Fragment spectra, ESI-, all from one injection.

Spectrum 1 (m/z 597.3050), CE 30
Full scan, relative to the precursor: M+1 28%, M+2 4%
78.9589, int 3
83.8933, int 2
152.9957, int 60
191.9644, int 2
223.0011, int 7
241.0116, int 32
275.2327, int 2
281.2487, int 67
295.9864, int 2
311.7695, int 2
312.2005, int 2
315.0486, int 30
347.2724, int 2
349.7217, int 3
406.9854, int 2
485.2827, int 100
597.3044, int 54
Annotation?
LPI 18:1, C27H51O12P, [M-H]-; lysophosphatidylinositol by its class-specific fragments. Elutes at 177 s.
Peaks: 152.9957: C3H6O5P-; 223.0011: C6H8O7P-; 241.0116: C6H10O8P-; 281.2487: C18H33O2-; 315.0486: C9H16O10P-; 597.3044: precursor

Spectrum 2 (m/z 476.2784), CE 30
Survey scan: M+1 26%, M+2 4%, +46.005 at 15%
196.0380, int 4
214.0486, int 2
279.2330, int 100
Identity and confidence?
Ion C23H43NO7P-, likely [M-H]- of C23H44NO7P; structure open. Likely class: Glycerophospholipids. Elutes at 179 s.
Peaks: 196.0380: C5H11NO5P-; 279.2330: C18H31O2-

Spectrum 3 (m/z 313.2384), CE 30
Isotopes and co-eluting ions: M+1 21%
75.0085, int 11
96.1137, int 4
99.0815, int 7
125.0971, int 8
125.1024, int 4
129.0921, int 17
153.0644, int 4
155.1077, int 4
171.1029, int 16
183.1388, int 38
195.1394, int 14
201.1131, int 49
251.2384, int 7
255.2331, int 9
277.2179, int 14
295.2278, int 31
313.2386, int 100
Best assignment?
Ion C18H33O4-, likely [M-H]- of C18H34O4; structure open. Elutes at 179 s.
Peaks: 75.0085: C2H3O3-; 99.0815: C6H11O-; 125.0971: C8H13O-; 129.0921: C7H13O2-; 155.1077: C9H15O2-; 171.1029: C9H15O3-; 183.1388: C11H19O2-; 195.1394: C12H19O2-; 201.1131: C10H17O4-; 251.2384: C17H31O- loss of CH2O3; 255.2331: C16H31O2- loss of C2H2O2; 277.2179: C18H29O2- loss of 2 H2O; 295.2278: C18H31O3- loss of H2O; 313.2386: precursor

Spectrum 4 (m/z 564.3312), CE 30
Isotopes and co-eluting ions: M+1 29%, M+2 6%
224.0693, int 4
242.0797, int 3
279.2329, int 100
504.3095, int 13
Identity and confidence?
Ion C27H51NO9P-, likely [M+HCOO]- of C26H50NO7P; structure open. Likely class: Glycerophospholipids. Elutes at 180 s.
Peaks: 279.2329: C18H31O2-; 504.3095: C25H47NO7P- loss of C2H4O2

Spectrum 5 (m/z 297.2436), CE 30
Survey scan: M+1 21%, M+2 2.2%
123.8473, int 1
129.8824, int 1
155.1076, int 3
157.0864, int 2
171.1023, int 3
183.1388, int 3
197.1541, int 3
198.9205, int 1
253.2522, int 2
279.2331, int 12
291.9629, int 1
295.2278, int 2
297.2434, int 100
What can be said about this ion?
Composition C18H33O3-; not identified further. Likely class: Fatty Acyls. Elutes at 181 s.
Peaks: 155.1076: C9H15O2-; 157.0864: C8H13O3-; 171.1023: C9H15O3-; 183.1388: C11H19O2-; 197.1541: C12H21O2-; 253.2522: C17H33O- loss of CO2; 279.2331: C18H31O2- loss of H2O; 297.2434: precursor

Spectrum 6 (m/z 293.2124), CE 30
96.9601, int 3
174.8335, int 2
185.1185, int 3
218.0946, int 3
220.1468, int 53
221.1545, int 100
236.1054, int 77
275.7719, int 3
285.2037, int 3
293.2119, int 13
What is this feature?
Ion C18H29O3-, likely [M-H]- of C18H30O3; structure open. Elutes at 182 s.
Peaks: 220.1468: C14H20O2-•; 221.1545: C14H21O2- loss of C4H8O; 293.2119: precursor

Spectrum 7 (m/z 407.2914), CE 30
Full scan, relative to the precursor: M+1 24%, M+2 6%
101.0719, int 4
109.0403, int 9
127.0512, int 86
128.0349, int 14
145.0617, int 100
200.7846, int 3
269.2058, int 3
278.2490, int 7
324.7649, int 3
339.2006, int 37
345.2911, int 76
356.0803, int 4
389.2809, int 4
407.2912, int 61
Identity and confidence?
Composition C23H39N2O4-; not identified further. Likely class: Carboxylic acids and derivatives. Elutes at 183 s.
Peaks: 101.0719: C4H9N2O-; 109.0403: C5H5N2O-; 127.0512: C5H7N2O2-; 128.0349: C5H6NO3-; 145.0617: C5H9N2O3-; 278.2490: C18H32NO-; 345.2911: C22H37N2O- loss of CH2O3; 389.2809: C23H37N2O3- loss of H2O; 407.2912: precursor

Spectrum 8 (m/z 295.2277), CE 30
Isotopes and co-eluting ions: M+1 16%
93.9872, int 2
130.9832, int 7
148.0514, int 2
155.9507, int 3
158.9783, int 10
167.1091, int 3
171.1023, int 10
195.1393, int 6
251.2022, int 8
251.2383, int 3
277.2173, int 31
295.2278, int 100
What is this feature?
Composition C18H31O3-; not identified further. Likely class: Fatty Acyls. Elutes at 183 s.
Peaks: 171.1023: C9H15O3-; 195.1393: C12H19O2-; 251.2022: C16H27O2- loss of C2H4O; 251.2383: C17H31O- loss of CO2; 277.2173: C18H29O2- loss of H2O; 295.2278: precursor

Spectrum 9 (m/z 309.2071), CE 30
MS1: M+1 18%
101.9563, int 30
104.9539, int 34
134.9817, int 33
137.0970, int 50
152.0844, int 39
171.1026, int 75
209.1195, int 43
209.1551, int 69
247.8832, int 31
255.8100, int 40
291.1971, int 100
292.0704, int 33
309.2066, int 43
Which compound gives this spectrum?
Composition C18H29O4-; not identified further. Elutes at 183 s.
Peaks: 137.0970: C9H13O-; 152.0844: C9H12O2-•; 171.1026: C9H15O3-; 209.1195: C12H17O3-; 209.1551: C13H21O2-; 291.1971: C18H27O3- loss of H2O; 309.2066: precursor

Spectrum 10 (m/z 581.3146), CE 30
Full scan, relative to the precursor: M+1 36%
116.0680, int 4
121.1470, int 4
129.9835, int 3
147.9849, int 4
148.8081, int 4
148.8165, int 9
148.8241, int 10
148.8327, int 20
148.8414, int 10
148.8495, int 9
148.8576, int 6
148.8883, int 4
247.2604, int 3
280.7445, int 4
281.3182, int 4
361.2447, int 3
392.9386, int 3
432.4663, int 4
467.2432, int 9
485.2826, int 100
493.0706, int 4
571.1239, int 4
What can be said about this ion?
No annotation. Elutes at 184 s.

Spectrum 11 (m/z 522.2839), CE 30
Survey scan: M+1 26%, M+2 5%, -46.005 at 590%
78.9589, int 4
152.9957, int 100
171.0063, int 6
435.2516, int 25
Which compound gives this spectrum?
Composition C24H45NO9P-; not identified further. Likely class: Glycerophospholipids. Elutes at 184 s.
Peaks: 78.9589: O3P-; 152.9957: C3H6O5P-; 171.0063: C3H8O6P-; 435.2516: C21H40O7P- loss of C3H5NO2

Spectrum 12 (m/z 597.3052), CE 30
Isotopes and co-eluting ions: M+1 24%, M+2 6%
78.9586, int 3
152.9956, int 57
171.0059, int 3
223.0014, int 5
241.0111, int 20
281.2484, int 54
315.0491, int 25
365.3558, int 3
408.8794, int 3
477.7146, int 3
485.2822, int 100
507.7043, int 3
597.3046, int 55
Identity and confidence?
LPI 18:1, C27H51O12P, [M-H]-; lysophosphatidylinositol by its class-specific fragments. Elutes at 184 s.
Peaks: 152.9956: C3H6O5P-; 223.0014: C6H8O7P-; 241.0111: C6H10O8P-; 281.2484: C18H33O2-; 597.3046: precursor

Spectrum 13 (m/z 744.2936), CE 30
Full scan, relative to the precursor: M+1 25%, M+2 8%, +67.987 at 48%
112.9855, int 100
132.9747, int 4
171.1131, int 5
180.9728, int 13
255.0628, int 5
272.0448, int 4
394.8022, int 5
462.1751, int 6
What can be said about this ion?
No confident match or formula. Elutes at 185 s.

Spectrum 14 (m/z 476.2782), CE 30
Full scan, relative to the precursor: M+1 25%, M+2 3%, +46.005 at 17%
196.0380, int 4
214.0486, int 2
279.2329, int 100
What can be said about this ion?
Ion C23H43NO7P-, likely [M-H]- of C23H44NO7P; structure open. Likely class: Glycerophospholipids. Elutes at 186 s.
Peaks: 196.0380: C5H11NO5P-; 279.2329: C18H31O2-

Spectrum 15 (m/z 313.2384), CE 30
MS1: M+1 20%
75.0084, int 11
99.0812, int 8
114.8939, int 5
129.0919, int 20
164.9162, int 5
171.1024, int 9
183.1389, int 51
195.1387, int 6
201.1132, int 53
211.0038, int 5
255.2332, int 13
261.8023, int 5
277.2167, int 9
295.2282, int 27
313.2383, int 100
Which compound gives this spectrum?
Composition C18H33O4-; not identified further. Likely class: Fatty Acyls. Elutes at 186 s.
Peaks: 75.0084: C2H3O3-; 99.0812: C6H11O-; 129.0919: C7H13O2-; 171.1024: C9H15O3-; 183.1389: C11H19O2-; 195.1387: C12H19O2-; 201.1132: C10H17O4-; 255.2332: C16H31O2- loss of C2H2O2; 277.2167: C18H29O2- loss of 2 H2O; 295.2282: C18H31O3- loss of H2O; 313.2383: precursor

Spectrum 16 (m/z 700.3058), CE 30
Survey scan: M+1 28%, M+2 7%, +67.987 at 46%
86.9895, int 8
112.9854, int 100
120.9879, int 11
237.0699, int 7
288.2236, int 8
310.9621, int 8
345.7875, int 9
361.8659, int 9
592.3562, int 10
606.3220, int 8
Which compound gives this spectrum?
No annotation. Elutes at 187 s.

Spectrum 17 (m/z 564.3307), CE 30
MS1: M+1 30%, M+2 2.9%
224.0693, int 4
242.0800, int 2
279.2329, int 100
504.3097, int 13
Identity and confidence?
Ion C27H51NO9P-, likely [M+HCOO]- of C26H50NO7P; structure open. Elutes at 188 s.
Peaks: 279.2329: C18H31O2-; 504.3097: C25H47NO7P- loss of C2H4O2

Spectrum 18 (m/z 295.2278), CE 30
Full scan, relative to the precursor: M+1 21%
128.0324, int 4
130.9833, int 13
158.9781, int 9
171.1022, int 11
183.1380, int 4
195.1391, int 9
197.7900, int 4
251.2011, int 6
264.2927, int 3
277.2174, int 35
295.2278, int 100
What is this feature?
Composition C18H31O3-; not identified further. Elutes at 190 s.
Peaks: 171.1022: C9H15O3-; 183.1380: C11H19O2-; 195.1391: C12H19O2-; 251.2011: C16H27O2- loss of C2H4O; 277.2174: C18H29O2- loss of H2O; 295.2278: precursor

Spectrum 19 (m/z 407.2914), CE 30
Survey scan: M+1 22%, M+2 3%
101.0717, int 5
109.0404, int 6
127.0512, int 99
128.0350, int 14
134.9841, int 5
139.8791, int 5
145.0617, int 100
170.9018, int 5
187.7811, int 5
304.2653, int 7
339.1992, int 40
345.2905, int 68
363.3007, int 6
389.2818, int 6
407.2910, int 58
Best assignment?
Ion C23H39N2O4-, likely [M-H]- of C23H40N2O4; structure open. Likely class: Carboxylic acids and derivatives. Elutes at 190 s.
Peaks: 101.0717: C4H9N2O-; 109.0404: C5H5N2O-; 127.0512: C5H7N2O2-; 128.0350: C5H6NO3-; 145.0617: C5H9N2O3-; 304.2653: C20H34NO-; 345.2905: C22H37N2O- loss of CH2O3; 363.3007: C22H39N2O2- loss of CO2; 389.2818: C23H37N2O3- loss of H2O; 407.2910: precursor

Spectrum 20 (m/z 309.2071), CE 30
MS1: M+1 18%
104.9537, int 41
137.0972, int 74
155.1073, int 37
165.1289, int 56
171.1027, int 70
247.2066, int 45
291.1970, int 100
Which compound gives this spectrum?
Composition C18H29O4-; not identified further. Elutes at 191 s.
Peaks: 137.0972: C9H13O-; 155.1073: C9H15O2-; 165.1289: C11H17O-; 171.1027: C9H15O3-; 247.2066: C17H27O- loss of CH2O3; 291.1970: C18H27O3- loss of H2O

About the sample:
Sample origin: Helicoverpa armigera
Acquired on: Thermo Fusion Tribrid Orbitrap
This injection: medium: artificial diet; time: late response (48 h); method: negative mode; material: whole larvae; treatment: artificial diet (control); chromatography: Reversed phase; ACQUITY UPLC HSS T3 (100 x 2.1mm,1.8um)
Study: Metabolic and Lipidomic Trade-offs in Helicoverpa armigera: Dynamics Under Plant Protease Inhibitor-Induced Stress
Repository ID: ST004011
